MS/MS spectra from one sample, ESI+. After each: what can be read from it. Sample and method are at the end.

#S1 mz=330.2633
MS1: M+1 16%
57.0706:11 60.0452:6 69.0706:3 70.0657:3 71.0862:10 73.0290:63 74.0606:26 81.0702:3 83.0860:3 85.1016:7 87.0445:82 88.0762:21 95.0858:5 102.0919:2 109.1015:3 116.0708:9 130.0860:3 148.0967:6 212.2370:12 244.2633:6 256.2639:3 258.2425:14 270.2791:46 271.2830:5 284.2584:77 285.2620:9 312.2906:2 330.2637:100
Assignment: Fragments: 284.2584 C17H34NO2+, 87.0445 C4H7O2+, 73.0290 C3H5O2+. C18H36NO4+; most likely C18H35NO4 as [M+H]+. No structure assigned. (p = 0.81). tR 768 s. Energy setting: 30.

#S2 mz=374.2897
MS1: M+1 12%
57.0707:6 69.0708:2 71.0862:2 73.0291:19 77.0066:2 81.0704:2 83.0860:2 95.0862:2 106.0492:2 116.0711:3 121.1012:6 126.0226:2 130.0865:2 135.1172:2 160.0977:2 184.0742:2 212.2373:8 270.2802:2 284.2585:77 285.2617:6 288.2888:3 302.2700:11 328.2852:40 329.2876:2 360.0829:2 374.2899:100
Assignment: Main product ions: 328.2852 C19H38NO3+, 302.2700 C17H36NO3+, 284.2585 C17H34NO2+, 73.0291 C3H5O2+. Tentative composition C20H40NO5+. (p = 0.74). tR 769 s. Energy setting: 30.

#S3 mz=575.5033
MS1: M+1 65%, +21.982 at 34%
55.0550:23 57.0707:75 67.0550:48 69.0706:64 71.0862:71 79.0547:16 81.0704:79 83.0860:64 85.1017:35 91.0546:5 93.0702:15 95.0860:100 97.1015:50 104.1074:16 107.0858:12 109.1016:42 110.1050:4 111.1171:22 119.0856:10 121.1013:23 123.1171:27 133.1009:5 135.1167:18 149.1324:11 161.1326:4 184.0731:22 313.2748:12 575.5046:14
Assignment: Fragment formulas: 95.0860 C7H11+, 81.0704 C6H9+, 57.0707 C4H9+. C37H67O4+; most likely C37H68O5 as [M+H-H2O]+. No structure assigned. Likely class: Glycerolipids. (p = 0.94). tR 770 s. Energy setting: 30.

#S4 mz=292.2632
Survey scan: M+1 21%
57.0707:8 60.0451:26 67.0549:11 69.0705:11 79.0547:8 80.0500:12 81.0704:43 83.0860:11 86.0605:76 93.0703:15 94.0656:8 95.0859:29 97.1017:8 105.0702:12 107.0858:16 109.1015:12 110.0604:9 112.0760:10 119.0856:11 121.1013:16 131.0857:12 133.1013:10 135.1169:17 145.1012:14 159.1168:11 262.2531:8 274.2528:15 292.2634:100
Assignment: Fragments: 95.0859 C7H11+, 86.0605 C4H8NO+, 81.0704 C6H9+, 60.0451 C2H6NO+. Composition C19H34NO+; not identified further. (p = 0.92). tR 771 s. Energy setting: 30.

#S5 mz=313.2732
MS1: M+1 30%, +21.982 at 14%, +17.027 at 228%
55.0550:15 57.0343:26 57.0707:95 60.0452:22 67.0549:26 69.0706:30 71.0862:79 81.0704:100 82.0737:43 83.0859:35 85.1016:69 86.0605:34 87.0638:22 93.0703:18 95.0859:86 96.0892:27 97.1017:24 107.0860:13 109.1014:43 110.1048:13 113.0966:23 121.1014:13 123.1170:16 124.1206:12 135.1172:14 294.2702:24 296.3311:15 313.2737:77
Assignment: Assigned ions: 109.1014 C8H13+, 95.0859 C7H11+, 85.1016 C6H13+, 81.0704 C6H9+, 71.0862 C5H11+, 57.0707 C4H9+. Composition C19H37O3+; not identified further. Likely class: Glycerolipids. (p = 1.00). tR 771 s. Energy setting: 30.

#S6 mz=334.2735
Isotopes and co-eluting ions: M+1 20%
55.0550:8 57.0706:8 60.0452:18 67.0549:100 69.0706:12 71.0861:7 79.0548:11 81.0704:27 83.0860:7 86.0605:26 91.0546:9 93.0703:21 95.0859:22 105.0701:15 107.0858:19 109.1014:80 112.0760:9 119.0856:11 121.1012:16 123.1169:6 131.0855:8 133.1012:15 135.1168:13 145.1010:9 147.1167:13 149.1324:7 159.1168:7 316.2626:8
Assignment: Assigned ions: 109.1014 C8H13+, 95.0859 C7H11+, 81.0704 C6H9+, 67.0549 C5H7+. Composition C21H36NO2+; not identified further. (p = 1.00). tR 772 s. Energy setting: 30.

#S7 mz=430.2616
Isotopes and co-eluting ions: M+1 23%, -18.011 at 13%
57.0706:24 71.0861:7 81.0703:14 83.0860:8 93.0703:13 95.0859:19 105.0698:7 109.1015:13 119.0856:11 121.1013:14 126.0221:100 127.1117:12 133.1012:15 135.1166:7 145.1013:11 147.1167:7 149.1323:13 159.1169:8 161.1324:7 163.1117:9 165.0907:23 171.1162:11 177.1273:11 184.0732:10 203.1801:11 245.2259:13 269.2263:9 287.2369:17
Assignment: Fragment formulas: 287.2369 C20H31O+, 126.0221 C2H8NO3S+, 95.0859 C7H11+, 57.0706 C4H9+. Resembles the [M+H]+ spectrum of FA 20:4 amide of taurine (m/z 412.2516); the precursor differs by +H2O. Ion formula C22H40NO5S+. The scaffold is a hypothesis. tR 773 s. Energy setting: 30.

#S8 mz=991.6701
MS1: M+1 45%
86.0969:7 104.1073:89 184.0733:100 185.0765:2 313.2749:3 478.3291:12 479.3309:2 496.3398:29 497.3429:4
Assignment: Composition C48H101N2O14P2+; not identified further. Likely class: Glycerophospholipids. (p = 0.98). tR 773 s. Energy setting: 30.

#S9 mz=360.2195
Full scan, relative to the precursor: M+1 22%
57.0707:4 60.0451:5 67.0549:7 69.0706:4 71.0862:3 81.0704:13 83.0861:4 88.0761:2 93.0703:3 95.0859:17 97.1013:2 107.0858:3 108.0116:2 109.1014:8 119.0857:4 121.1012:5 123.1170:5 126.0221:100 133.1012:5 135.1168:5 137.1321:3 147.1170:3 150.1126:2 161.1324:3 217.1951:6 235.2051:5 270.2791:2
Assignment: Fragments: 217.1951 C16H25+, 126.0221 C2H8NO3S+, 109.1014 C8H13+, 95.0859 C7H11+, 81.0704 C6H9+, 67.0549 C5H7+. C18H34NO4S+; most likely C18H33NO4S as [M+H]+. No structure assigned. Likely class: Fatty Acyls. (p = 0.75). tR 774 s. Energy setting: 30.

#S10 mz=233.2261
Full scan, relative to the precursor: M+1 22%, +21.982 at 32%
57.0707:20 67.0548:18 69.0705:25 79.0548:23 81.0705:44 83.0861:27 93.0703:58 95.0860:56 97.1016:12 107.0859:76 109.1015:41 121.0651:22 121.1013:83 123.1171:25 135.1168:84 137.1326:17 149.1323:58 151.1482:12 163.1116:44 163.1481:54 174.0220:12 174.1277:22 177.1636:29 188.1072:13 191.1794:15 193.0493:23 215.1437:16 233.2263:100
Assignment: Main product ions: 149.1323 C11H17+, 135.1168 C10H15+, 121.1013 C9H13+, 107.0859 C8H11+, 95.0860 C7H11+, 93.0703 C7H9+. Composition C17H29+; not identified further. (p = 1.00). tR 774 s. Energy setting: 30.

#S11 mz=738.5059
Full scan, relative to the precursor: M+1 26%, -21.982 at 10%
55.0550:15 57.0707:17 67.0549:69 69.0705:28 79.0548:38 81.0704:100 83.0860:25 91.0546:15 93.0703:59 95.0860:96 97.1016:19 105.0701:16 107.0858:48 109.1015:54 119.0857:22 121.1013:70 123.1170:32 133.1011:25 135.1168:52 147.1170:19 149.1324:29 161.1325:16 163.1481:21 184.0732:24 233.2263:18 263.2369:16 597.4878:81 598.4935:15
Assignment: Composition C39H74NNaO8P+; not identified further. Likely class: Glycerophospholipids. Another ion of the same compound would help confirm this. (p = 0.96). tR 775 s. Energy setting: 30.

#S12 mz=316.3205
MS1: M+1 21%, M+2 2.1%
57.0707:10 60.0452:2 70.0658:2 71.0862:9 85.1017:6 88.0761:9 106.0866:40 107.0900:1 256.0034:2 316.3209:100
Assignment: Composition C19H42NO2+; not identified further. (p = 1.00). tR 775 s. Energy setting: 30.

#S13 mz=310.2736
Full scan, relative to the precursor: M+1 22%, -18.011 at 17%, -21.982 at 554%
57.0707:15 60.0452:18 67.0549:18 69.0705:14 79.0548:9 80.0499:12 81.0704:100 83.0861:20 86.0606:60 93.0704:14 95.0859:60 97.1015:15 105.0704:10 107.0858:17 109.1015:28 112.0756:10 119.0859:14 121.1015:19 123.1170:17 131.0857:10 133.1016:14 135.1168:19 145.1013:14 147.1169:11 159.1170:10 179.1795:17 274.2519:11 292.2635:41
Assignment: Fragment formulas: 292.2635 C19H34NO+, 95.0859 C7H11+, 86.0606 C4H8NO+, 81.0704 C6H9+. Composition C19H36NO2+; not identified further. (p = 1.00). tR 776 s. Energy setting: 30.

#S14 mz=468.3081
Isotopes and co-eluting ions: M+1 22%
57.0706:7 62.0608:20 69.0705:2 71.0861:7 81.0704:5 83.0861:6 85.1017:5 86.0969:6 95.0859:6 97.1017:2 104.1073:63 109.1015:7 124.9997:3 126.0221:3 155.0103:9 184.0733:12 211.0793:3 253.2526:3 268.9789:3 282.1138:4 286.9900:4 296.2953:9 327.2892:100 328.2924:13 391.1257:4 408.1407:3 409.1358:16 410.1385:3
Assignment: Fragment formulas: 327.2892 C20H39O3+, 104.1073 C5H14NO+. Composition C22H47NO7P+; not identified further. Likely class: Glycerophospholipids. (p = 1.00). tR 777 s. Energy setting: 30.

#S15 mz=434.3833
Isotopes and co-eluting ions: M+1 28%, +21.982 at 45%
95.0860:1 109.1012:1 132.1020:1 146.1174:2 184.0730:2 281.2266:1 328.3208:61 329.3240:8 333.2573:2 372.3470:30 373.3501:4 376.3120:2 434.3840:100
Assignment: Peaks explained: 372.3470 C22H46NO3+, 328.3208 C20H42NO2+. C24H52NO5+; most likely C24H51NO5 as [M+H]+. No structure assigned. Likely class: Organonitrogen compounds. (p = 0.95). tR 777 s. Energy setting: 30.
Ranked candidates for C24H51NO5 [M+H]+: CCCCCCCCCCCCCCN(CCOCCO)CCOCCOCCO (in silico) 21%; something else 79%

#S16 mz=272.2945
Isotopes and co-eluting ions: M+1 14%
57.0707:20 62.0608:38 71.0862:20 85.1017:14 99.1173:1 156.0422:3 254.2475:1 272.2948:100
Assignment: Fragments: 62.0608 C2H8NO+, 57.0707 C4H9+. C17H38NO+; most likely C17H37NO as [M+H]+. No structure assigned. (p = 0.99). tR 778 s. Energy setting: 30.
Ranked candidates for C17H37NO [M+H]+: CCCCCCCCCCCCCC(C)NCCO (in silico) 12%; 2-pentadecoxyethanamine, CCCCCCCCCCCCCCCOCCN 10%; something else 78%

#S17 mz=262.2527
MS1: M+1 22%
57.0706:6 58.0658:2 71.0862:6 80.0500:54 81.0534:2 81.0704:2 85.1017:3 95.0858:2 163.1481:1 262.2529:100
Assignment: Fragments: 85.1017 C6H13+, 80.0500 C5H6N+, 71.0862 C5H11+, 57.0706 C4H9+. Composition C18H32N+; not identified further. Likely class: Pyridines and derivatives. (p = 1.00). tR 779 s. Energy setting: 30.

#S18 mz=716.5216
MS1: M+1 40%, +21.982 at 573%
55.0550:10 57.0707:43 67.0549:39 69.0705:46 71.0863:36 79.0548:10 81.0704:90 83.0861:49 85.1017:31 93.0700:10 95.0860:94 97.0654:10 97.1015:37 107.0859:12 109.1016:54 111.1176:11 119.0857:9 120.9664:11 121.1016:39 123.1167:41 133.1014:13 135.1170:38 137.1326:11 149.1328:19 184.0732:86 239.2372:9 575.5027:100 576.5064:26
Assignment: Peaks explained: 575.5027 C37H67O4+, 184.0732 C5H15NO4P+, 109.1016 C8H13+, 95.0860 C7H11+, 83.0861 C6H11+, 81.0704 C6H9+. Composition C39H75NO8P+; not identified further. Likely class: Glycerophospholipids. (p = 1.00). tR 779 s. Energy setting: 30.

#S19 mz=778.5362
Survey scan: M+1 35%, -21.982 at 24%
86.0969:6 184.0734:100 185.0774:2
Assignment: Peaks explained: 184.0734 C5H15NO4P+, 86.0969 C5H12N+. Lipid: PC 36:6 (C44H76NO8P, [M+H]+). tR 780 s. Energy setting: 30.

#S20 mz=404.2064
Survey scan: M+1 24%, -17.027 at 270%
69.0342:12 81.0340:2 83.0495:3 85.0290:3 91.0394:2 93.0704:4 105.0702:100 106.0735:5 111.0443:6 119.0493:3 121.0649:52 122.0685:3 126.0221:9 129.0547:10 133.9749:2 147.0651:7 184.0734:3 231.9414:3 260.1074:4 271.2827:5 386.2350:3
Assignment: Assigned ions: 121.0649 C8H9O+, 105.0702 C8H9+. Composition C22H30NO6+; not identified further. (p = 1.00). tR 782 s. Energy setting: 30.

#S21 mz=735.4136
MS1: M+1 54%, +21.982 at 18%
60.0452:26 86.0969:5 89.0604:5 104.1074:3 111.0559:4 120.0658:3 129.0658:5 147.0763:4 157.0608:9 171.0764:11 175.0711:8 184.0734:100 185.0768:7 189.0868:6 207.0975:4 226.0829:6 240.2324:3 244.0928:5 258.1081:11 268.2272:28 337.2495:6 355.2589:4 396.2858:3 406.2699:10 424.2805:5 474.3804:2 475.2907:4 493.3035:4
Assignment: Fragment formulas: 184.0734 C4H11FN3O4+, 171.0764 C7H11N2O3+, 157.0608 C6H9N2O3+, 60.0452 C2H6NO+. Formula C39H52F2N8O4 ([M+H]+), rings plus double bonds: 17. No structure assigned. tR 783 s. Energy setting: 30.

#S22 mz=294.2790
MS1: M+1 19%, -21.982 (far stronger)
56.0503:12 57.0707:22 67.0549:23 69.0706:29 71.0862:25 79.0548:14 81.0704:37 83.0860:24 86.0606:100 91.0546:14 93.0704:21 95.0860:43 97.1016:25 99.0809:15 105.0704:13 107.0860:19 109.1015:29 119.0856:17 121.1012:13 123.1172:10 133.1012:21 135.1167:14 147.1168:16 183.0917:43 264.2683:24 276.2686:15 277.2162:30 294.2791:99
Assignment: Fragments: 95.0860 C7H11+, 86.0606 C4H8NO+, 81.0704 C6H9+. Composition C19H36NO+; not identified further. (p = 0.99). tR 784 s. Energy setting: 30.

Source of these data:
Source: Mus musculus
MS platform: Thermo Q Exactive Orbitrap
Method: positive mode
Time: day 21 after surgery
Material: kidney
Treatment: sham surgery
Strain: C57BL/6
Dataset: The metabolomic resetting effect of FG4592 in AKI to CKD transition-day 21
